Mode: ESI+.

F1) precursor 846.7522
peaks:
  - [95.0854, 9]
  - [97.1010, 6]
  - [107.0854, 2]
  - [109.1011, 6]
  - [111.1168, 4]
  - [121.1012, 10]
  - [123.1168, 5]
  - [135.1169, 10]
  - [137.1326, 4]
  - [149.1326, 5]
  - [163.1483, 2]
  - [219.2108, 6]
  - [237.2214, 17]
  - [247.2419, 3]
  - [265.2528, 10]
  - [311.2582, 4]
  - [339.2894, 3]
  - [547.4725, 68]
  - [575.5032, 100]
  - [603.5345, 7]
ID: Lipid: TG 50:3 (C53H96O6, [M+NH4]+). Eluted at 1618 s.
Peak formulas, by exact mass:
603.5345 C39H71O4+
575.5032 C37H67O4+
547.4725 C35H63O4+
311.2582 C19H35O3+
265.2528 C18H33O+
237.2214 C16H29O+
219.2108 C16H27+
149.1326 C11H17+
135.1169 C10H15+
123.1168 C9H15+
121.1012 C9H13+
109.1011 C8H13+
97.1010 C7H13+
95.0854 C7H11+

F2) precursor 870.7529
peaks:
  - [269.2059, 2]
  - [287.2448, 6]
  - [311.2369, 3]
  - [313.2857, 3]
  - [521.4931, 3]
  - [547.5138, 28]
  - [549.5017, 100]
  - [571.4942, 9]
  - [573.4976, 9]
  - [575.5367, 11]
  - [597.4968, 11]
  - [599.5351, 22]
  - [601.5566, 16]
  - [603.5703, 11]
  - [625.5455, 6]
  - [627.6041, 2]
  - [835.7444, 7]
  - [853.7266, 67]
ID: Ion C55H100NO6+, likely [M+NH4]+ of C55H96O6; structure open. Estimated probability 1.00. Eluted at 1619 s.
Peak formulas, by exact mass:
853.7266 C55H97O6+ (NH3 lost)
603.5703 C40H75O3+
601.5566 C40H73O3+
571.4942 C34H67O6+
549.5017 C39H65O+

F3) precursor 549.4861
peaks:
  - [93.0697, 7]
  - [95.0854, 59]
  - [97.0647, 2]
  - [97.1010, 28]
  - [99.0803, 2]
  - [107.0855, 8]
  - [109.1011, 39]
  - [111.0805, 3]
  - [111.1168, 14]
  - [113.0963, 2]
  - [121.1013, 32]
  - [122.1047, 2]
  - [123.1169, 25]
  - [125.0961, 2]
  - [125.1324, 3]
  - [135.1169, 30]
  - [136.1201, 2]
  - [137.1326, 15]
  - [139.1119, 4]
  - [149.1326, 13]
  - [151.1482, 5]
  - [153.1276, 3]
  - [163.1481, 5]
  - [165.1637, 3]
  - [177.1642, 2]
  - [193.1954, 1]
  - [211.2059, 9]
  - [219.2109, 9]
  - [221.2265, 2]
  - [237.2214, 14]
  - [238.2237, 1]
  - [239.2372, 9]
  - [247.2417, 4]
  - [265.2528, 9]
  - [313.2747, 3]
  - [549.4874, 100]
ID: The ion is C35H65O4+. Likely class: Glycerolipids. Estimated probability 0.99. Eluted at 1623 s.
Peak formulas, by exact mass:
549.4874 precursor
313.2747 C19H37O3+
265.2528 C18H33O+
247.2417 C18H31+
239.2372 C16H31O+
237.2214 C16H29O+
219.2109 C16H27+
211.2059 C14H27O+
165.1637 C12H21+
163.1481 C12H19+
153.1276 C10H17O+
151.1482 C11H19+
149.1326 C11H17+
139.1119 C9H15O+
137.1326 C10H17+
135.1169 C10H15+
125.1324 C9H17+
123.1169 C9H15+
121.1013 C9H13+
111.1168 C8H15+
111.0805 C7H11O+
109.1011 C8H13+
107.0855 C8H11+
97.1010 C7H13+
95.0854 C7H11+
93.0697 C7H9+

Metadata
Sample origin: Homo sapiens
Mass spectrometer: LTQ Orbitrap Velos
Time: 24 h post infection
Treatment: mock infection
Method: positive ion mode lipidomics, LC-MS/MS
Material: cultured cells (lipid extract)
Strain: Huh7 cell line
Title: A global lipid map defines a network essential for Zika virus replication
